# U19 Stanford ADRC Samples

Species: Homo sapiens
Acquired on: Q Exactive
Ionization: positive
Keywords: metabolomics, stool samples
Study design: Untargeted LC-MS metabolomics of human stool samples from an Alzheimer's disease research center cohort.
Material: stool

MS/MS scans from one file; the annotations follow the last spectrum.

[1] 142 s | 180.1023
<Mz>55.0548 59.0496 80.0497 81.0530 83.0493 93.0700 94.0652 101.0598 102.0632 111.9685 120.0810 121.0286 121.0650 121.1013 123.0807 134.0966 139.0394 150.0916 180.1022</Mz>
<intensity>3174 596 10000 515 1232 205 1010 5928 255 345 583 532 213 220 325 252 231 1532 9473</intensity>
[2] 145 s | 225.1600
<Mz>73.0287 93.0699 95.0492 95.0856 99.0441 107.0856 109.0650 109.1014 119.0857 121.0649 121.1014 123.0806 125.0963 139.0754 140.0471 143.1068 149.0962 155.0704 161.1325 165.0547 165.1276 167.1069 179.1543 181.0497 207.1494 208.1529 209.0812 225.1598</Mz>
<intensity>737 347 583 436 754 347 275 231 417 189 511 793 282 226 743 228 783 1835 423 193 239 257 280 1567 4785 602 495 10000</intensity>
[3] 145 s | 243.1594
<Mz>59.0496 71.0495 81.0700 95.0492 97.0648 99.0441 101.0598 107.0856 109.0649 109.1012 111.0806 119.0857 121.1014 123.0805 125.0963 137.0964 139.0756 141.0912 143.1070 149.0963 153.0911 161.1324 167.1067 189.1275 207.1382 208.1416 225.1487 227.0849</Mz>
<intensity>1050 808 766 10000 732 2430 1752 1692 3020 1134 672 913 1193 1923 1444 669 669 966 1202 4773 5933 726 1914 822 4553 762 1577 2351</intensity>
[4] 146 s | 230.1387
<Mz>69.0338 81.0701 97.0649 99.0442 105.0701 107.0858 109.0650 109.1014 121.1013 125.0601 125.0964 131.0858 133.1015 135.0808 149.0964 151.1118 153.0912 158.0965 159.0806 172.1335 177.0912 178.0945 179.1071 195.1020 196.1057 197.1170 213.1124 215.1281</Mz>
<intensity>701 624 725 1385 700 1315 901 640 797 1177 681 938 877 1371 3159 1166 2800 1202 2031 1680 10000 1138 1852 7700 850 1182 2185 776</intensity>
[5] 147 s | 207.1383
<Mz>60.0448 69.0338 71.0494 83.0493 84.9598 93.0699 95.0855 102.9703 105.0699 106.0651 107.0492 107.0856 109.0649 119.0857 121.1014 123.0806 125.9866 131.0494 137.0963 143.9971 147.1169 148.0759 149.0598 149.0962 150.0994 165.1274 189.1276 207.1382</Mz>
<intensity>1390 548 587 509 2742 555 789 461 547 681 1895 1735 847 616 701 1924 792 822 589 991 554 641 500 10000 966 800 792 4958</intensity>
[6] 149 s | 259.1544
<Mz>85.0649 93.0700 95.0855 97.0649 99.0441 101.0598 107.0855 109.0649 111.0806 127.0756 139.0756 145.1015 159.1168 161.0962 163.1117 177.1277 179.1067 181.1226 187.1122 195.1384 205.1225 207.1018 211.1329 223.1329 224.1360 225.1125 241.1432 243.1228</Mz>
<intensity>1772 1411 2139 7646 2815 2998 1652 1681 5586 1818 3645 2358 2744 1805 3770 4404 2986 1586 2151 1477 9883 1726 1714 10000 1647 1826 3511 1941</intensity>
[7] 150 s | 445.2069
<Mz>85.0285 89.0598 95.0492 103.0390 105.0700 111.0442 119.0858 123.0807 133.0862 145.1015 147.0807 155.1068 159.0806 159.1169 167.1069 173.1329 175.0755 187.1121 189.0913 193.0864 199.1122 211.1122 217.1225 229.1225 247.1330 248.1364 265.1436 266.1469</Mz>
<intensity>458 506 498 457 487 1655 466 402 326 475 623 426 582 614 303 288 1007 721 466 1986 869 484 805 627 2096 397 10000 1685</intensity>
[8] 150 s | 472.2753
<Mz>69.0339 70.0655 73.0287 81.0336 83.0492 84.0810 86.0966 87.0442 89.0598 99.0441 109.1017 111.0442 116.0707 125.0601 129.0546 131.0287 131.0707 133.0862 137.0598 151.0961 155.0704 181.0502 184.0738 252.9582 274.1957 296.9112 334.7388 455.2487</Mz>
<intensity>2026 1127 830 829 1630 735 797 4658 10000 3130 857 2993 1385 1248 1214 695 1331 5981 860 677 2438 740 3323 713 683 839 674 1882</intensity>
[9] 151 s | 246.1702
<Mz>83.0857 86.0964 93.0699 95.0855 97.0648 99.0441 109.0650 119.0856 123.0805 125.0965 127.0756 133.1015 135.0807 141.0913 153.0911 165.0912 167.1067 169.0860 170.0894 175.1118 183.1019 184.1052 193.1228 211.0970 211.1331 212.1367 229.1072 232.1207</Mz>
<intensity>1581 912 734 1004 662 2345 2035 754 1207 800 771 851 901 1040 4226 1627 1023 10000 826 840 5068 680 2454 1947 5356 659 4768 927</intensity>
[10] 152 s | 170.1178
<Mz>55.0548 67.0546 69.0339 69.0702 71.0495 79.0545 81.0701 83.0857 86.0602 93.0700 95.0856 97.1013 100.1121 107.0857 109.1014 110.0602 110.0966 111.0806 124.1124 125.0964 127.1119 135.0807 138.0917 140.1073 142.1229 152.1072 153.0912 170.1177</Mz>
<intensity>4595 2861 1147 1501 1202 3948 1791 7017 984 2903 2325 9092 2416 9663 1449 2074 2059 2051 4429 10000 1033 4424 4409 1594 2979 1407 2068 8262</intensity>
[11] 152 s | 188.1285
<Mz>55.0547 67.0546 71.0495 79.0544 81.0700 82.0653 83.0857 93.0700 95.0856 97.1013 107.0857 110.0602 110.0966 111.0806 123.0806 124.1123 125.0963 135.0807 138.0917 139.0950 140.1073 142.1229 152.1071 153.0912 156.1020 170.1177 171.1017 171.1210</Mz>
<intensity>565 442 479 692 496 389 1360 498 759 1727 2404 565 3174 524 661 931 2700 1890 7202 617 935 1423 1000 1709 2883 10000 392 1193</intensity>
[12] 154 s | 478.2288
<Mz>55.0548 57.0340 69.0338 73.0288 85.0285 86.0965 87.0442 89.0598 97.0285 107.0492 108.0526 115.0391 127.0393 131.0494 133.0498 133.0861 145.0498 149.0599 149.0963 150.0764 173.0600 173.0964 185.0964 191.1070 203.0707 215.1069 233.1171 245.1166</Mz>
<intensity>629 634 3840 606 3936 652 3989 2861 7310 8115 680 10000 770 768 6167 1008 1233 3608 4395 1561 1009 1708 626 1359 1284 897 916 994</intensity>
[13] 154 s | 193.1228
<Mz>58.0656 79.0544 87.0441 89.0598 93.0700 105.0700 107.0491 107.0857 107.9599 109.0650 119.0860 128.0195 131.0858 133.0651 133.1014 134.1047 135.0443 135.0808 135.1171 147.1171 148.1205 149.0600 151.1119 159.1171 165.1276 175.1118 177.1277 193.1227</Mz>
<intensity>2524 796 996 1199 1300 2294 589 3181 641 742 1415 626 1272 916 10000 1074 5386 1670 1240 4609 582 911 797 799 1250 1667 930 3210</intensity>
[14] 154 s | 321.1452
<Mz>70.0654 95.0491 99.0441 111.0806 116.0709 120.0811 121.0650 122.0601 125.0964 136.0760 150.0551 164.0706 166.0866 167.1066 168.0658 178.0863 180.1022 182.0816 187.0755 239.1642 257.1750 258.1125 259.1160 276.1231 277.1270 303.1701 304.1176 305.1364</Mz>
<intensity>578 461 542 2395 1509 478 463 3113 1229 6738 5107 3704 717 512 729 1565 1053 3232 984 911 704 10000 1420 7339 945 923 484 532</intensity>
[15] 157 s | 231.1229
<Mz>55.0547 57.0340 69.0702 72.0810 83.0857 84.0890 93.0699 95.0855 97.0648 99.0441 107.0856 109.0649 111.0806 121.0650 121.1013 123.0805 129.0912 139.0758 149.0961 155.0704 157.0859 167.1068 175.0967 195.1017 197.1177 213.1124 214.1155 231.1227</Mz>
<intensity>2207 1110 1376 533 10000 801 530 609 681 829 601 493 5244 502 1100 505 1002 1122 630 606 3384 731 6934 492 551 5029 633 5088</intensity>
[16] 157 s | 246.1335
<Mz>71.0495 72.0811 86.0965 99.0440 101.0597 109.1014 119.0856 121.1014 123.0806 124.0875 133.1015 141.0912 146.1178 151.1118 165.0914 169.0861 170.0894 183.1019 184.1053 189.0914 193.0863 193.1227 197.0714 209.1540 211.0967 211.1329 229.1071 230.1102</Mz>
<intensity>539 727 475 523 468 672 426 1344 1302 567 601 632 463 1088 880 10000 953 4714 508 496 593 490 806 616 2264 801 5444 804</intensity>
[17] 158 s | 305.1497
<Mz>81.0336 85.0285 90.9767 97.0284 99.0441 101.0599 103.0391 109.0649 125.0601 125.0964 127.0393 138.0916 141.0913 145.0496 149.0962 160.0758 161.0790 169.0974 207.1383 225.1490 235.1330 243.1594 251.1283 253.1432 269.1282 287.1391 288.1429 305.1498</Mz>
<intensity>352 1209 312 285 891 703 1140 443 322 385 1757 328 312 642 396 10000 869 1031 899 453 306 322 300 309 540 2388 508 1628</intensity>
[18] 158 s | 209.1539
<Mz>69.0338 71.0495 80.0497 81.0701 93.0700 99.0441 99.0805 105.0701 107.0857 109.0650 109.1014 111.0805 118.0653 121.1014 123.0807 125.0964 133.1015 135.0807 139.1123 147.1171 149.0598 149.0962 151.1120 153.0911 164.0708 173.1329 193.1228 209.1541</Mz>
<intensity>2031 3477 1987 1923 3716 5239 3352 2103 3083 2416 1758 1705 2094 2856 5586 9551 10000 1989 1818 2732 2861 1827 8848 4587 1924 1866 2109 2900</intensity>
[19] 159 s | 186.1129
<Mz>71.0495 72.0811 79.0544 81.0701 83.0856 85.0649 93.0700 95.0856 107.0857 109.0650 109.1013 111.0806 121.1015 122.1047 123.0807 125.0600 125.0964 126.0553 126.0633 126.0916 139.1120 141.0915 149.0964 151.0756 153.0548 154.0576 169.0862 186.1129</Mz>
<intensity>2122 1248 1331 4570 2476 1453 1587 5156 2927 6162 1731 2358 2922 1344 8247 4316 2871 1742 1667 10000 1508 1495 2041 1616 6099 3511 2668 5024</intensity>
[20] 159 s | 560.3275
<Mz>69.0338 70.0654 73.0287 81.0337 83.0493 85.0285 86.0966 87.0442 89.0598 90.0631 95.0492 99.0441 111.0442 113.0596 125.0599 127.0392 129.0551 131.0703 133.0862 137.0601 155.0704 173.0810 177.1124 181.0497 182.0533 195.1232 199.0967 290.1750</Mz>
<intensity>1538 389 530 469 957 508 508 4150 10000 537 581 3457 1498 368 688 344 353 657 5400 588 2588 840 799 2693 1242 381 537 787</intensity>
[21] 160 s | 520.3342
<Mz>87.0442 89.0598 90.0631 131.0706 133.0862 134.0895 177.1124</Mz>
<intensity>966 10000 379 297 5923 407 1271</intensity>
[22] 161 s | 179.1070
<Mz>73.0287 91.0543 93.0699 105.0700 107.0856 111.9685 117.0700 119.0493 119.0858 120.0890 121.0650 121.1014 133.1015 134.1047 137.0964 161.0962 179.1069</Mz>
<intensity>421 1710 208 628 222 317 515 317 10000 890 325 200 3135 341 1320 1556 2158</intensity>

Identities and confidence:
1 (180.1023): Ion formula C10H14NO2+; adduct and structure open.
Possible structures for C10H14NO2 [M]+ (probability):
  carboxybutylpyridinium, O=C(O)CCCC[n+]1ccccc1, p=13%
  something else, p=87%
Peaks:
  m/z 180.1022 precursor
  m/z 150.0916 C9H12NO+ (loss of CH2O)
  m/z 121.0286 C7H5O2+ (loss of C3H9N)
  m/z 120.0810 C8H10N+ (loss of C2H4O2)
  m/z 101.0598 C5H9O2+ (loss of C5H5N)
  m/z 94.0652 C6H8N+ (loss of C4H6O2)
  m/z 83.0493 C5H7O+ (loss of C5H7NO)
  m/z 80.0497 C5H6N+
  m/z 59.0496 C3H7O+
  m/z 55.0548 C4H7+
2 (225.1600): Likely formula C12H20N2O2 ([M+H]+, ion C12H21N2O2+).
Peaks:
  m/z 225.1598 precursor
  m/z 207.1494 C12H19N2O+ (loss of H2O)
  m/z 179.1543 C11H19N2+ (loss of CH2O2)
  m/z 167.1069 C10H15O2+ (loss of C2H6N2)
  m/z 165.1276 C11H17O+ (loss of CH4N2O)
  m/z 149.0962 C10H13O+ (loss of C2H8N2O)
  m/z 143.1068 C8H15O2+ (loss of C4H6N2)
  m/z 139.0754 C8H11O2+ (loss of C4H10N2)
  m/z 125.0963 C8H13O+
  m/z 123.0806 C8H11O+
  m/z 121.1014 C9H13+
  m/z 119.0857 C9H11+
  m/z 109.1014 C8H13+
  m/z 109.0650 C7H9O+
  m/z 107.0856 C8H11+
  m/z 99.0441 C5H7O2+
  m/z 95.0856 C7H11+
  m/z 95.0492 C6H7O+
  m/z 93.0699 C7H9+
  m/z 73.0287 C3H5O2+
3 (243.1594): Ion formula C13H23O4+; adduct and structure open.
Peaks:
  m/z 225.1487 C13H21O3+ (loss of H2O)
  m/z 207.1382 C13H19O2+ (loss of 2 H2O)
  m/z 189.1275 C13H17O+ (loss of 3 H2O)
  m/z 167.1067 C10H15O2+ (loss of C3H8O2)
  m/z 161.1324 C12H17+ (loss of CH6O4)
  m/z 153.0911 C9H13O2+ (loss of C4H10O2)
  m/z 149.0963 C10H13O+ (loss of C3H10O3)
  m/z 143.1070 C8H15O2+
  m/z 141.0912 C8H13O2+
  m/z 139.0756 C8H11O2+
  m/z 137.0964 C9H13O+
  m/z 125.0963 C8H13O+
  m/z 123.0805 C8H11O+
  m/z 121.1014 C9H13+
  m/z 119.0857 C9H11+
  m/z 111.0806 C7H11O+
  m/z 109.1012 C8H13+
  m/z 109.0649 C7H9O+
  m/z 107.0856 C8H11+
  m/z 101.0598 C5H9O2+
  m/z 99.0441 C5H7O2+
  m/z 97.0648 C6H9O+
  m/z 95.0492 C6H7O+
  m/z 81.0700 C6H9+
  m/z 71.0495 C4H7O+
  m/z 59.0496 C3H7O+
4 (230.1387): Likely formula C11H16O4 ([M+NH4]+, ion C11H20NO4+).
Peaks:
  m/z 213.1124 C11H17O4+ (loss of NH3)
  m/z 195.1020 C11H15O3+ (loss of H2O + NH3)
  m/z 177.0912 C11H13O2+ (loss of 2 H2O + NH3)
  m/z 172.1335 C9H18NO2+ (loss of C2H2O2)
  m/z 159.0806 C11H11O+ (loss of H9NO3)
  m/z 158.0965 C11H12N+ (loss of H8O4)
  m/z 153.0912 C9H13O2+ (loss of C2H7NO2)
  m/z 151.1118 C10H15O+ (loss of CH5NO3)
  m/z 149.0964 C10H13O+ (loss of CH7NO3)
  m/z 135.0808 C9H11O+ (loss of C2H9NO3)
  m/z 133.1015 C10H13+ (loss of CH7NO4)
  m/z 131.0858 C10H11+ (loss of CH9NO4)
  m/z 125.0964 C8H13O+
  m/z 125.0601 C7H9O2+
  m/z 121.1013 C9H13+
  m/z 109.1014 C8H13+
  m/z 109.0650 C7H9O+
  m/z 107.0858 C8H11+
  m/z 105.0701 C8H9+
  m/z 99.0442 C5H7O2+
  m/z 97.0649 C6H9O+
  m/z 81.0701 C6H9+
  m/z 69.0338 C4H5O+
5 (207.1383): Ion formula C13H19O2+; adduct and structure open.
Peaks:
  m/z 207.1382 precursor
  m/z 189.1276 C13H17O+ (loss of H2O)
  m/z 165.1274 C11H17O+ (loss of C2H2O)
  m/z 149.0962 C10H13O+ (loss of C3H6O)
  m/z 149.0598 C9H9O2+ (loss of C4H10)
  m/z 147.1169 C11H15+ (loss of C2H4O2)
  m/z 137.0963 C9H13O+ (loss of C4H6O)
  m/z 123.0806 C8H11O+ (loss of C5H8O)
  m/z 121.1014 C9H13+ (loss of C4H6O2)
  m/z 119.0857 C9H11+ (loss of C4H8O2)
  m/z 109.0649 C7H9O+ (loss of C6H10O)
  m/z 107.0856 C8H11+
  m/z 107.0492 C7H7O+
  m/z 105.0699 C8H9+
  m/z 95.0855 C7H11+
  m/z 93.0699 C7H9+
  m/z 83.0493 C5H7O+
  m/z 71.0494 C4H7O+
  m/z 69.0338 C4H5O+
6 (259.1544): Ion formula C13H23O5+; adduct and structure open.
Peaks:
  m/z 243.1228 C12H19O5+ (loss of CH4)
  m/z 241.1432 C13H21O4+ (loss of H2O)
  m/z 225.1125 C12H17O4+ (loss of CH6O)
  m/z 223.1329 C13H19O3+ (loss of 2 H2O)
  m/z 211.1329 C12H19O3+ (loss of CH4O2)
  m/z 207.1018 C12H15O3+ (loss of CH8O2)
  m/z 205.1225 C13H17O2+ (loss of 3 H2O)
  m/z 195.1384 C12H19O2+ (loss of CH2O2 + H2O)
  m/z 187.1122 C13H15O+ (loss of H8O4)
  m/z 181.1226 C11H17O2+ (loss of C2H6O3)
  m/z 179.1067 C11H15O2+ (loss of C2H8O3)
  m/z 177.1277 C12H17O+ (loss of CH6O4)
  m/z 163.1117 C11H15O+ (loss of C2H8O4)
  m/z 161.0962 C11H13O+ (loss of C2H10O4)
  m/z 159.1168 C12H15+
  m/z 145.1015 C11H13+
  m/z 139.0756 C8H11O2+
  m/z 127.0756 C7H11O2+
  m/z 111.0806 C7H11O+
  m/z 109.0649 C7H9O+
  m/z 107.0855 C8H11+
  m/z 101.0598 C5H9O2+
  m/z 99.0441 C5H7O2+
  m/z 97.0649 C6H9O+
  m/z 95.0855 C7H11+
  m/z 93.0700 C7H9+
  m/z 85.0649 C5H9O+
7 (445.2069): [M+H]+ of C21H32O10; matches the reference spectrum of C1C(OC2OC(CO)C(O)C(O)C2O)CC2(C)OCC1(C)C2(O)C=CC(C)=CC(=O)O. Isomers are not excluded.
Peaks:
  m/z 265.1436 C15H21O4+
  m/z 247.1330 C15H19O3+
  m/z 229.1225 C15H17O2+
  m/z 217.1225 C14H17O2+
  m/z 211.1122 C15H15O+
  m/z 199.1122 C14H15O+
  m/z 193.0864 C11H13O3+
  m/z 189.0913 C12H13O2+
  m/z 187.1121 C13H15O+
  m/z 175.0755 C11H11O2+
  m/z 173.1329 C13H17+
  m/z 159.1169 C12H15+
  m/z 159.0806 C11H11O+
  m/z 147.0807 C10H11O+
  m/z 145.1015 C11H13+
  m/z 123.0807 C8H11O+
  m/z 119.0858 C9H11+
  m/z 111.0442 C6H7O2+
  m/z 105.0700 C8H9+
  m/z 95.0492 C6H7O+
  m/z 85.0285 C4H5O2+
8 (472.2753): The ion is best explained as C20H42NO11+.
Peaks:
  m/z 455.2487 C20H39O11+ (loss of NH3)
  m/z 184.0738 C9H12O4+•
  m/z 181.0502 C9H9O4+
  m/z 155.0704 C8H11O3+
  m/z 151.0961 C6H15O4+
  m/z 137.0598 C8H9O2+
  m/z 133.0862 C6H13O3+
  m/z 131.0707 C6H11O3+
  m/z 129.0546 C6H9O3+
  m/z 125.0601 C7H9O2+
  m/z 111.0442 C6H7O2+
  m/z 109.1017 C8H13+
  m/z 99.0441 C5H7O2+
  m/z 89.0598 C4H9O2+
  m/z 87.0442 C4H7O2+
  m/z 83.0492 C5H7O+
  m/z 81.0336 C5H5O+
  m/z 73.0287 C3H5O2+
  m/z 69.0339 C4H5O+
9 (246.1702): Likely formula C12H20O4 ([M+NH4]+, ion C12H24NO4+).
Peaks:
  m/z 211.1331 C12H19O3+ (loss of H2O + NH3)
  m/z 193.1228 C12H17O2+ (loss of 2 H2O + NH3)
  m/z 183.1019 C10H15O3+ (loss of C2H9NO)
  m/z 175.1118 C12H15O+ (loss of H9NO3)
  m/z 169.0860 C9H13O3+ (loss of C3H11NO)
  m/z 167.1067 C10H15O2+ (loss of C2H9NO2)
  m/z 165.0912 C10H13O2+ (loss of C2H11NO2)
  m/z 153.0911 C9H13O2+ (loss of C3H11NO2)
  m/z 141.0913 C8H13O2+
  m/z 135.0807 C9H11O+
  m/z 133.1015 C10H13+
  m/z 127.0756 C7H11O2+
  m/z 125.0965 C8H13O+
  m/z 123.0805 C8H11O+
  m/z 119.0856 C9H11+
  m/z 109.0650 C7H9O+
  m/z 99.0441 C5H7O2+
  m/z 97.0648 C6H9O+
  m/z 95.0855 C7H11+
  m/z 93.0699 C7H9+
  m/z 83.0857 C6H11+
10 (170.1178): Ion formula C9H16NO2+; adduct and structure open.
Peaks:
  m/z 170.1177 precursor
  m/z 153.0912 C9H13O2+ (loss of NH3)
  m/z 152.1072 C9H14NO+ (loss of H2O)
  m/z 142.1229 C8H16NO+ (loss of CO)
  m/z 140.1073 C8H14NO+ (loss of CH2O)
  m/z 138.0917 C8H12NO+ (loss of CH4O)
  m/z 135.0807 C9H11O+ (loss of H2O + NH3)
  m/z 127.1119 C8H15O+ (loss of HNCO)
  m/z 125.0964 C8H13O+ (loss of CH3NO)
  m/z 124.1124 C8H14N+ (loss of CH2O2)
  m/z 111.0806 C7H11O+ (loss of C2H5NO)
  m/z 110.0966 C7H12N+ (loss of C2H4O2)
  m/z 110.0602 C6H8NO+ (loss of C3H8O)
  m/z 109.1014 C8H13+ (loss of CH3NO2)
  m/z 107.0857 C8H11+ (loss of CH5NO2)
  m/z 100.1121 C6H14N+ (loss of C3H2O2)
  m/z 97.1013 C7H13+ (loss of C2H3NO2)
  m/z 95.0856 C7H11+ (loss of C2H5NO2)
  m/z 93.0700 C7H9+ (loss of C2H7NO2)
  m/z 86.0602 C4H8NO+ (loss of C5H8O)
  m/z 83.0857 C6H11+ (loss of C3H5NO2)
  m/z 81.0701 C6H9+ (loss of C3H7NO2)
  m/z 79.0545 C6H7+ (loss of C3H9NO2)
  m/z 71.0495 C4H7O+ (loss of C5H9NO)
  m/z 69.0702 C5H9+
  m/z 69.0339 C4H5O+
  m/z 67.0546 C5H7+
  m/z 55.0548 C4H7+
11 (188.1285): Likely formula C9H17NO3 ([M+H]+, ion C9H18NO3+).
Peaks:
  m/z 170.1177 C9H16NO2+ (loss of H2O)
  m/z 156.1020 C8H14NO2+ (loss of CH4O)
  m/z 153.0912 C9H13O2+ (loss of H2O + NH3)
  m/z 152.1071 C9H14NO+ (loss of 2 H2O)
  m/z 142.1229 C8H16NO+ (loss of CH2O2)
  m/z 140.1073 C8H14NO+ (loss of CH4O2)
  m/z 138.0917 C8H12NO+ (loss of CH6O2)
  m/z 135.0807 C9H11O+ (loss of 2 H2O + NH3)
  m/z 125.0963 C8H13O+ (loss of CH5NO2)
  m/z 124.1123 C8H14N+ (loss of CH2O2 + H2O)
  m/z 123.0806 C8H11O+ (loss of CH7NO2)
  m/z 111.0806 C7H11O+ (loss of C2H7NO2)
  m/z 110.0966 C7H12N+ (loss of C2H6O3)
  m/z 110.0602 C6H8NO+ (loss of C3H10O2)
  m/z 107.0857 C8H11+ (loss of CH7NO3)
  m/z 97.1013 C7H13+ (loss of C2H5NO3)
  m/z 95.0856 C7H11+ (loss of C2H7NO3)
  m/z 93.0700 C7H9+ (loss of C2H9NO3)
  m/z 83.0857 C6H11+
  m/z 81.0700 C6H9+
  m/z 79.0544 C6H7+
  m/z 71.0495 C4H7O+
  m/z 67.0546 C5H7+
  m/z 55.0547 C4H7+
12 (478.2288): Ion formula C21H36NO11+; adduct and structure open. Likely class: Fatty Acyls.
Peaks:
  m/z 233.1171 C14H17O3+
  m/z 215.1069 C14H15O2+
  m/z 203.0707 C12H11O3+
  m/z 191.1070 C12H15O2+
  m/z 185.0964 C13H13O+
  m/z 173.0964 C12H13O+
  m/z 173.0600 C11H9O2+
  m/z 150.0764 C5H12NO4+
  m/z 149.0963 C10H13O+
  m/z 149.0599 C9H9O2+
  m/z 145.0498 C6H9O4+
  m/z 133.0861 C6H13O3+
  m/z 133.0498 C5H9O4+
  m/z 131.0494 C9H7O+
  m/z 127.0393 C6H7O3+
  m/z 115.0391 C5H7O3+
  m/z 107.0492 C7H7O+
  m/z 97.0285 C5H5O2+
  m/z 89.0598 C4H9O2+
  m/z 87.0442 C4H7O2+
  m/z 85.0285 C4H5O2+
  m/z 73.0288 C3H5O2+
  m/z 69.0338 C4H5O+
  m/z 57.0340 C3H5O+
  m/z 55.0548 C4H7+
13 (193.1228): Ion formula C12H17O2+; adduct and structure open.
Peaks:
  m/z 193.1227 precursor
  m/z 175.1118 C12H15O+ (loss of H2O)
  m/z 165.1276 C11H17O+ (loss of CO)
  m/z 151.1119 C10H15O+ (loss of C2H2O)
  m/z 149.0600 C9H9O2+ (loss of C3H8)
  m/z 147.1171 C11H15+ (loss of CH2O2)
  m/z 135.1171 C10H15+ (loss of C2H2O2)
  m/z 135.0808 C9H11O+ (loss of C3H6O)
  m/z 135.0443 C8H7O2+ (loss of C4H10)
  m/z 133.1014 C10H13+ (loss of C2H4O2)
  m/z 133.0651 C9H9O+ (loss of C3H8O)
  m/z 131.0858 C10H11+ (loss of C2H6O2)
  m/z 119.0860 C9H11+ (loss of C3H6O2)
  m/z 109.0650 C7H9O+ (loss of C5H8O)
  m/z 107.0857 C8H11+ (loss of C4H6O2)
  m/z 107.0491 C7H7O+ (loss of C5H10O)
  m/z 105.0700 C8H9+ (loss of C4H8O2)
  m/z 93.0700 C7H9+
  m/z 87.0441 C4H7O2+
  m/z 79.0544 C6H7+
14 (321.1452): Likely formula C16H17NO5 ([M+NH4]+, ion C16H21N2O5+).
Peaks:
  m/z 304.1176 C16H18NO5+ (loss of NH3)
  m/z 276.1231 C15H18NO4+ (loss of CH3NO)
  m/z 258.1125 C15H16NO3+ (loss of CH5NO2)
  m/z 187.0755 C12H11O2+
  m/z 182.0816 C9H12NO3+
  m/z 180.1022 C10H14NO2+
  m/z 178.0863 C10H12NO2+
  m/z 168.0658 C8H10NO3+
  m/z 167.1066 C10H15O2+
  m/z 166.0866 C9H12NO2+
  m/z 164.0706 C9H10NO2+
  m/z 150.0551 C8H8NO2+
  m/z 136.0760 C8H10NO+
  m/z 125.0964 C8H13O+
  m/z 122.0601 C7H8NO+
  m/z 121.0650 C8H9O+
  m/z 120.0811 C8H10N+
  m/z 116.0709 C5H10NO2+
  m/z 111.0806 C7H11O+
  m/z 99.0441 C5H7O2+
  m/z 95.0491 C6H7O+
  m/z 70.0654 C4H8N+
15 (231.1229): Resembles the [M+H]+ spectrum of Suberyl glycine (O=C(O)CCCCCCC(=O)NCC(=O)O, m/z 232.1179); the precursor differs by +CH -N. Likely C11H18O5, observed as [M+H]+. The scaffold is a hypothesis.
Peaks:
  m/z 231.1227 precursor
  m/z 213.1124 C11H17O4+ (loss of H2O)
  m/z 195.1017 C11H15O3+ (loss of 2 H2O)
  m/z 175.0967 C8H15O4+ (loss of C3H4O)
  m/z 167.1068 C10H15O2+ (loss of CH2O2 + H2O)
  m/z 157.0859 C8H13O3+ (loss of C3H6O2)
  m/z 149.0961 C10H13O+ (loss of CH6O4)
  m/z 139.0758 C8H11O2+ (loss of C3H8O3)
  m/z 129.0912 C7H13O2+
  m/z 123.0805 C8H11O+
  m/z 121.0650 C8H9O+
  m/z 111.0806 C7H11O+
  m/z 97.0648 C6H9O+
  m/z 95.0855 C7H11+
  m/z 93.0699 C7H9+
  m/z 83.0857 C6H11+
  m/z 69.0702 C5H9+
  m/z 55.0547 C4H7+
16 (246.1335): Likely formula C11H16O5 ([M+NH4]+, ion C11H20NO5+).
Peaks:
  m/z 229.1071 C11H17O5+ (loss of NH3)
  m/z 211.0967 C11H15O4+ (loss of H2O + NH3)
  m/z 193.0863 C11H13O3+ (loss of 2 H2O + NH3)
  m/z 183.1019 C10H15O3+ (loss of CH5NO2)
  m/z 169.0861 C9H13O3+ (loss of C2H7NO2)
  m/z 165.0914 C10H13O2+ (loss of CH7NO3)
  m/z 151.1118 C10H15O+ (loss of CH5NO4)
  m/z 141.0912 C8H13O2+
  m/z 133.1015 C10H13+
  m/z 123.0806 C8H11O+
  m/z 121.1014 C9H13+
  m/z 119.0856 C9H11+
  m/z 109.1014 C8H13+
  m/z 101.0597 C5H9O2+
  m/z 99.0440 C5H7O2+
  m/z 71.0495 C4H7O+
17 (305.1497): Likely formula C16H20N2O4 ([M+H]+, ion C16H21N2O4+).
Peaks:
  m/z 305.1498 precursor
  m/z 287.1391 C16H19N2O3+ (loss of H2O)
  m/z 269.1282 C16H17N2O2+ (loss of 2 H2O)
  m/z 207.1383 C13H19O2+ (loss of C3H2N2O2)
  m/z 169.0974 C8H13N2O2+
  m/z 160.0758 C10H10NO+
  m/z 145.0496 C6H9O4+
  m/z 127.0393 C6H7O3+
  m/z 109.0649 C7H9O+
  m/z 103.0391 C4H7O3+
  m/z 101.0599 C5H9O2+
  m/z 99.0441 C5H7O2+
  m/z 85.0285 C4H5O2+
18 (209.1539): Ion formula C13H21O2+; adduct and structure open.
Peaks:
  m/z 209.1541 precursor
  m/z 193.1228 C12H17O2+ (loss of CH4)
  m/z 173.1329 C13H17+ (loss of 2 H2O)
  m/z 153.0911 C9H13O2+ (loss of C4H8)
  m/z 151.1120 C10H15O+ (loss of C3H6O)
  m/z 149.0962 C10H13O+ (loss of C3H8O)
  m/z 147.1171 C11H15+ (loss of C2H6O2)
  m/z 139.1123 C9H15O+ (loss of C4H6O)
  m/z 135.0807 C9H11O+ (loss of C4H10O)
  m/z 133.1015 C10H13+ (loss of C3H8O2)
  m/z 125.0964 C8H13O+ (loss of C5H8O)
  m/z 123.0807 C8H11O+ (loss of C5H10O)
  m/z 121.1014 C9H13+ (loss of C4H8O2)
  m/z 111.0805 C7H11O+ (loss of C6H10O)
  m/z 109.1014 C8H13+
  m/z 109.0650 C7H9O+
  m/z 107.0857 C8H11+
  m/z 105.0701 C8H9+
  m/z 99.0805 C6H11O+
  m/z 99.0441 C5H7O2+
  m/z 93.0700 C7H9+
  m/z 81.0701 C6H9+
  m/z 71.0495 C4H7O+
  m/z 69.0338 C4H5O+
19 (186.1129): Ion formula C9H16NO3+; adduct and structure open.
Peaks:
  m/z 186.1129 precursor
  m/z 169.0862 C9H13O3+ (loss of NH3)
  m/z 151.0756 C9H11O2+ (loss of H2O + NH3)
  m/z 141.0915 C8H13O2+ (loss of CH3NO)
  m/z 125.0964 C8H13O+ (loss of CH3NO2)
  m/z 125.0600 C7H9O2+ (loss of C2H7NO)
  m/z 123.0807 C8H11O+ (loss of CH5NO2)
  m/z 111.0806 C7H11O+ (loss of C2H5NO2)
  m/z 109.1013 C8H13+ (loss of CH3NO3)
  m/z 109.0650 C7H9O+ (loss of C2H7NO2)
  m/z 107.0857 C8H11+ (loss of CH5NO3)
  m/z 95.0856 C7H11+ (loss of C2H5NO3)
  m/z 93.0700 C7H9+ (loss of C2H7NO3)
  m/z 85.0649 C5H9O+
  m/z 83.0856 C6H11+
  m/z 81.0701 C6H9+
  m/z 79.0544 C6H7+
  m/z 71.0495 C4H7O+
20 (560.3275): Likely formula C24H46O13 ([M+NH4]+, ion C24H50NO13+).
Peaks:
  m/z 290.1750 C17H24NO3+
  m/z 199.0967 C10H15O4+
  m/z 181.0497 C9H9O4+
  m/z 177.1124 C8H17O4+
  m/z 173.0810 C8H13O4+
  m/z 155.0704 C8H11O3+
  m/z 137.0601 C8H9O2+
  m/z 133.0862 C6H13O3+
  m/z 131.0703 C6H11O3+
  m/z 125.0599 C7H9O2+
  m/z 111.0442 C6H7O2+
  m/z 99.0441 C5H7O2+
  m/z 95.0492 C6H7O+
  m/z 89.0598 C4H9O2+
  m/z 87.0442 C4H7O2+
  m/z 85.0285 C4H5O2+
  m/z 83.0493 C5H7O+
  m/z 81.0337 C5H5O+
  m/z 73.0287 C3H5O2+
  m/z 69.0338 C4H5O+
21 (520.3342): undecaethylene glycol, C22H46O12, [M+NH4]+, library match (level 2). SMILES OCCOCCOCCOCCOCCOCCOCCOCCOCCOCCOCCO.
Peaks:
  m/z 177.1124 C8H17O4+ (piece *CCOCCOCCOCCO)
  m/z 133.0862 C6H13O3+ (piece *CCOCCOCCO)
  m/z 131.0706 C6H11O3+
  m/z 89.0598 C4H9O2+ (piece *CCOCCO)
  m/z 87.0442 C4H7O2+
22 (179.1070): Ion formula C11H15O2+; adduct and structure open.
Peaks:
  m/z 179.1069 precursor
  m/z 161.0962 C11H13O+ (loss of H2O)
  m/z 137.0964 C9H13O+ (loss of C2H2O)
  m/z 133.1015 C10H13+ (loss of CH2O2)
  m/z 119.0858 C9H11+ (loss of C2H4O2)
  m/z 117.0700 C9H9+ (loss of C2H6O2)
  m/z 105.0700 C8H9+ (loss of C3H6O2)
  m/z 91.0543 C7H7+ (loss of C4H8O2)
  m/z 73.0287 C3H5O2+
